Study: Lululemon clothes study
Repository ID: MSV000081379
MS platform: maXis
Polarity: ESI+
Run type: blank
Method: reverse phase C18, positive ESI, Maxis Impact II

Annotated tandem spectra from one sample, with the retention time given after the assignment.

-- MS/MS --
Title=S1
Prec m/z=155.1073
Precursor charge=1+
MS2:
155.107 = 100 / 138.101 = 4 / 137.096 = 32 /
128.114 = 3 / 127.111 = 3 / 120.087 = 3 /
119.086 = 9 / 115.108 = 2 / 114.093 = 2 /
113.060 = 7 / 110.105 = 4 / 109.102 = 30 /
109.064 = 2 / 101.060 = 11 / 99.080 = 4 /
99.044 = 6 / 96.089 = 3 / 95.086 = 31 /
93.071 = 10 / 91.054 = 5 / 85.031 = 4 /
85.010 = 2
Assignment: Composition C9H15O2+; not identified further. Observed at 3.6 min.
Assigned peaks: 91.054: C7H7+ (C2H8O2 lost); 93.071: C7H9+ (C2H6O2 lost); 95.086: C7H11+ (C2H4O2 lost); 99.044: C5H7O2+ (C4H8 lost); 99.080: C6H11O+ (C3H4O lost); 101.060: C5H9O2+ (C4H6 lost); 109.064: C7H9O+ (C2H6O lost); 109.102: C8H13+ (CH2O2 lost); 113.060: C6H9O2+ (C3H6 lost); 119.086: C9H11+ (2 H2O lost); 127.111: C8H15O+ (CO lost); 137.096: C9H13O+ (H2O lost); 155.107: C9H15O2+ precursor

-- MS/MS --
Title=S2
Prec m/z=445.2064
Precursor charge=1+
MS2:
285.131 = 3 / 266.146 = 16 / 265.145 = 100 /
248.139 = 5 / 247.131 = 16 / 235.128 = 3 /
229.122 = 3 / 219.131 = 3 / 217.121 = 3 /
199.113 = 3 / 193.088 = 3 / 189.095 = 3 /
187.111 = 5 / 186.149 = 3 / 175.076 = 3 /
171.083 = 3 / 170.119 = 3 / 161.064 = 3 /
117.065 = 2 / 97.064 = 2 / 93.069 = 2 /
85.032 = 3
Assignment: C21H32O10, [M+H]+: CC(C=CC1(O)C2(C)COC1(C)CC(OC1OC(CO)C(O)C(O)C1O)C2)=CC(=O)O or an isomer (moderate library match). Observed at 2.6 min.
Assigned peaks: 187.111: C13H15O+; 199.113: C14H15O+; 217.121: C14H17O2+; 229.122: C15H17O2+; 247.131: C15H19O3+ (C6H14O7 lost); 265.145: C15H21O4+ (C6H12O6 lost)

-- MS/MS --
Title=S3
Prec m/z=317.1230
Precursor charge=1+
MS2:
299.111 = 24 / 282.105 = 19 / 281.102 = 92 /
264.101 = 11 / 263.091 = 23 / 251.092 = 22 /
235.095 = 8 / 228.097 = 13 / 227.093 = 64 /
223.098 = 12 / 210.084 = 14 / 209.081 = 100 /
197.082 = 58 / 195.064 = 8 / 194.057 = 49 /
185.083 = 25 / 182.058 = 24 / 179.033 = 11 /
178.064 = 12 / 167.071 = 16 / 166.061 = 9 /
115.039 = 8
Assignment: C14H21O8+; most likely C14H20O8 as [M+H]+. No structure assigned. Observed at 2.3 min.
Assigned peaks: 115.039: C5H7O3+; 167.071: C9H11O3+ (C5H10O5 lost); 185.083: C9H13O4+ (C5H8O4 lost); 195.064: C10H11O4+ (C4H10O4 lost); 197.082: C10H13O4+ (C4H8O4 lost); 209.081: C11H13O4+ (C3H8O4 lost); 223.098: C12H15O4+ (C2H6O4 lost); 227.093: C11H15O5+ (C3H6O3 lost); 235.095: C13H15O4+ (CH6O4 lost); 251.092: C13H15O5+ (CH6O3 lost); 263.091: C14H15O5+ (3 H2O lost); 281.102: C14H17O6+ (2 H2O lost); 299.111: C14H19O7+ (H2O lost)

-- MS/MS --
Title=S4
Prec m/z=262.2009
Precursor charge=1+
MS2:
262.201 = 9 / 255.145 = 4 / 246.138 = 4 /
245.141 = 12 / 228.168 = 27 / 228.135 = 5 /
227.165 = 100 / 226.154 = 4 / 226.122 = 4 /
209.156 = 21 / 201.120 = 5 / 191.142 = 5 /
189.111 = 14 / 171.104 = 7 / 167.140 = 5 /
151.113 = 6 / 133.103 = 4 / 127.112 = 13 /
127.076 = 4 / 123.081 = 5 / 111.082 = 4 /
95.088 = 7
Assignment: C13H28NO4+; most likely C13H24O4 as [M+NH4]+. No structure assigned. Observed at 2.9 min.
Assigned peaks: 111.082: C7H11O+ (C6H17NO3 lost); 123.081: C8H11O+ (C5H17NO3 lost); 127.076: C7H11O2+ (C6H17NO2 lost); 127.112: C8H15O+ (C5H13NO3 lost); 151.113: C10H15O+ (C3H13NO3 lost); 189.111: C9H17O4+ (C4H11N lost); 191.142: C13H19O+ (H9NO3 lost); 209.156: C13H21O2+ (2 H2O + NH3 lost); 227.165: C13H23O3+ (H2O + NH3 lost); 262.201: C13H28NO4+ precursor

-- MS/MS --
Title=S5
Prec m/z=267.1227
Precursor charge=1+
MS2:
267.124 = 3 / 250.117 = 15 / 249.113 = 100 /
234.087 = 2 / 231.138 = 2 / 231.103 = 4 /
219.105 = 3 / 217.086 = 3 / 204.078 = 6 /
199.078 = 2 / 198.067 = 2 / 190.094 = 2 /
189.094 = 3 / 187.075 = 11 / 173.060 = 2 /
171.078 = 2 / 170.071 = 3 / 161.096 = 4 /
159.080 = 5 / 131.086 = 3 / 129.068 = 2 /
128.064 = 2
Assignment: Composition C14H19O5+; not identified further. Observed at 2.7 min.
Assigned peaks: 159.080: C11H11O+ (C3H8O4 lost); 187.075: C12H11O2+ (C2H8O3 lost); 249.113: C14H17O4+ (H2O lost); 267.124: C14H19O5+ precursor

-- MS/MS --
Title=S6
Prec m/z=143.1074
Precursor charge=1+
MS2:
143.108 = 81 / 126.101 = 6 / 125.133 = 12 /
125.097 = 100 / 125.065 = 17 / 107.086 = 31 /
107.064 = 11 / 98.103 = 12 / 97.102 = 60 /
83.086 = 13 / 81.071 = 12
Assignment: Composition C8H15O2+; not identified further. Observed at 2.7 min.
Assigned peaks: 81.071: C6H9+ (C2H6O2 lost); 83.086: C6H11+ (C2H4O2 lost); 97.102: C7H13+ (CH2O2 lost); 107.086: C8H11+ (2 H2O lost); 125.097: C8H13O+ (H2O lost); 143.108: C8H15O2+ precursor

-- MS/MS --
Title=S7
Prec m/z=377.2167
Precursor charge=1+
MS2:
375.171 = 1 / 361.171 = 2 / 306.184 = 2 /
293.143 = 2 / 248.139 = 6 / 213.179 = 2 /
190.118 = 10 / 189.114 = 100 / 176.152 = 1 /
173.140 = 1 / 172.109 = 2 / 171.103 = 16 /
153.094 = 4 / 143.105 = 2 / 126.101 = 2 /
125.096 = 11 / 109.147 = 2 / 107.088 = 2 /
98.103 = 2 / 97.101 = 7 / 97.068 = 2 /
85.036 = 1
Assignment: Composition C18H33O8+; not identified further. Class: Fatty Acyls. Observed at 3.1 min.
Assigned peaks: 97.101: C7H13+; 125.096: C8H13O+; 171.103: C9H15O3+; 189.114: C9H17O4+ (C9H16O4 lost)

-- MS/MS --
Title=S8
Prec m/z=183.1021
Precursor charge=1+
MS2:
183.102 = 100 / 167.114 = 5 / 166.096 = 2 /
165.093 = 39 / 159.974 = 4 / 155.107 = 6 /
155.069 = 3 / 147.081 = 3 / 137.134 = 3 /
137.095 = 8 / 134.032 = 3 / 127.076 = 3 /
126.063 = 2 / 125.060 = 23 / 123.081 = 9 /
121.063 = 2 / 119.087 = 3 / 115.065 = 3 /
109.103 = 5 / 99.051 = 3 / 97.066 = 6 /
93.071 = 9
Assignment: Composition C10H15O3+; not identified further. Observed at 2.0 min.
Assigned peaks: 93.071: C7H9+ (C3H6O3 lost); 97.066: C6H9O+ (C4H6O2 lost); 109.103: C8H13+ (C2H2O3 lost); 119.087: C9H11+ (CH2O2 + H2O lost); 121.063: C8H9O+ (C2H6O2 lost); 123.081: C8H11O+ (C2H4O2 lost); 125.060: C7H9O2+ (C3H6O lost); 127.076: C7H11O2+ (C3H4O lost); 137.095: C9H13O+ (CH2O2 lost); 147.081: C10H11O+ (2 H2O lost); 155.069: C8H11O3+ (C2H4 lost); 155.107: C9H15O2+ (CO lost); 165.093: C10H13O2+ (H2O lost); 183.102: C10H15O3+ precursor

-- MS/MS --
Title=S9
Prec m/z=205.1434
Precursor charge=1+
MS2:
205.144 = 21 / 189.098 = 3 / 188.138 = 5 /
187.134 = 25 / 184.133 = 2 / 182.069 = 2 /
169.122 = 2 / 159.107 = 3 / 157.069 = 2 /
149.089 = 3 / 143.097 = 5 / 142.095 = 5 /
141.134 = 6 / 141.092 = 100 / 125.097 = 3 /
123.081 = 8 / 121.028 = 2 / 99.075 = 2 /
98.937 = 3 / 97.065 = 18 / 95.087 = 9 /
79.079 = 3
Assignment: C10H21O4+; most likely C10H20O4 as [M+H]+. No structure assigned. Observed at 2.7 min.
Assigned peaks: 95.087: C7H11+ (C3H10O4 lost); 97.065: C6H9O+ (C4H12O3 lost); 123.081: C8H11O+ (C2H10O3 lost); 141.092: C8H13O2+ (C2H8O2 lost); 187.134: C10H19O3+ (H2O lost); 205.144: C10H21O4+ precursor

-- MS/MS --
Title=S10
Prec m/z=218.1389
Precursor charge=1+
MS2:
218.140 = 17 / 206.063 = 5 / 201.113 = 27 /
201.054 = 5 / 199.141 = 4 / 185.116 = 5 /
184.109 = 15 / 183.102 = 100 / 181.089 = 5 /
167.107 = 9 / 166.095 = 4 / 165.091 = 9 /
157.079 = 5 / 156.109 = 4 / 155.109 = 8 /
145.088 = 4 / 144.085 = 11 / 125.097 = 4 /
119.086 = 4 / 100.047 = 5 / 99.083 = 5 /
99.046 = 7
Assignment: C10H20NO4+; most likely C10H16O4 as [M+NH4]+. No structure assigned. Observed at 1.9 min.
Assigned peaks: 99.046: C5H7O2+ (C5H13NO2 lost); 125.097: C8H13O+ (C2H7NO3 lost); 165.091: C10H13O2+ (2 H2O + NH3 lost); 183.102: C10H15O3+ (H2O + NH3 lost); 201.113: C10H17O4+ (NH3 lost); 218.140: C10H20NO4+ precursor
Candidates for C10H16O4 [M+NH4]+, with the chance of each: 6,9-dioxo-decanoic acid, CC(=O)CCC(=O)CCCCC(=O)O (23%); something else (77%)

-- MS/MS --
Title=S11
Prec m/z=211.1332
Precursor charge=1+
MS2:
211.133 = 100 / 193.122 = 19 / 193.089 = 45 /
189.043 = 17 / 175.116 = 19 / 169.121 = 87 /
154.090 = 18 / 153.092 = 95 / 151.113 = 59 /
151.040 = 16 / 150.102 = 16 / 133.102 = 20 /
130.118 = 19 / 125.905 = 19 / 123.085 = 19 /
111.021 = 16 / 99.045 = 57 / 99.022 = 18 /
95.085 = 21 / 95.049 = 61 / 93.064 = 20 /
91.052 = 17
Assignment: Composition C12H19O3+; not identified further. Observed at 2.4 min.
Assigned peaks: 95.049: C6H7O+ (C6H12O2 lost); 95.085: C7H11+ (C5H8O3 lost); 99.045: C5H7O2+ (C7H12O lost); 133.102: C10H13+ (C2H6O3 lost); 151.113: C10H15O+ (C2H4O2 lost); 153.092: C9H13O2+ (C3H6O lost); 169.121: C10H17O2+ (C2H2O lost); 193.122: C12H17O2+ (H2O lost); 211.133: C12H19O3+ precursor

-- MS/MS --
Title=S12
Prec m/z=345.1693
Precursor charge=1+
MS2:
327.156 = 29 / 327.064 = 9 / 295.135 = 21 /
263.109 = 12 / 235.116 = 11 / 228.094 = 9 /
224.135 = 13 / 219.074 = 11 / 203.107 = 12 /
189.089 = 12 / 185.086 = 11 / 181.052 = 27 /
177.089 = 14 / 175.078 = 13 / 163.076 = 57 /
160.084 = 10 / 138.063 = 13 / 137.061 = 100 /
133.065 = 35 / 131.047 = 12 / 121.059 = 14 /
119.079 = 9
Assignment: Composition C20H25O5+; not identified further. Observed at 3.0 min.
Assigned peaks: 133.065: C9H9O+; 137.061: C8H9O2+; 163.076: C10H11O2+ (C10H14O3 lost); 189.089: C12H13O2+ (C8H12O3 lost); 203.107: C13H15O2+ (C7H10O3 lost); 263.109: C18H15O2+ (C2H10O3 lost); 295.135: C19H19O3+ (CH6O2 lost); 327.156: C20H23O4+ (H2O lost)
Candidates, with the chance of each: Secoisolariciresinol, COc1cc(CC(CO)C(CO)Cc2ccc(O)c(OC)c2)ccc1O as [M+H-H2O]+ (24%); 3,4-Divanillyltetrahydrofuran, COc1cc(CC2COCC2Cc2ccc(O)c(OC)c2)ccc1O as [M+H]+ (8%); something else (68%)
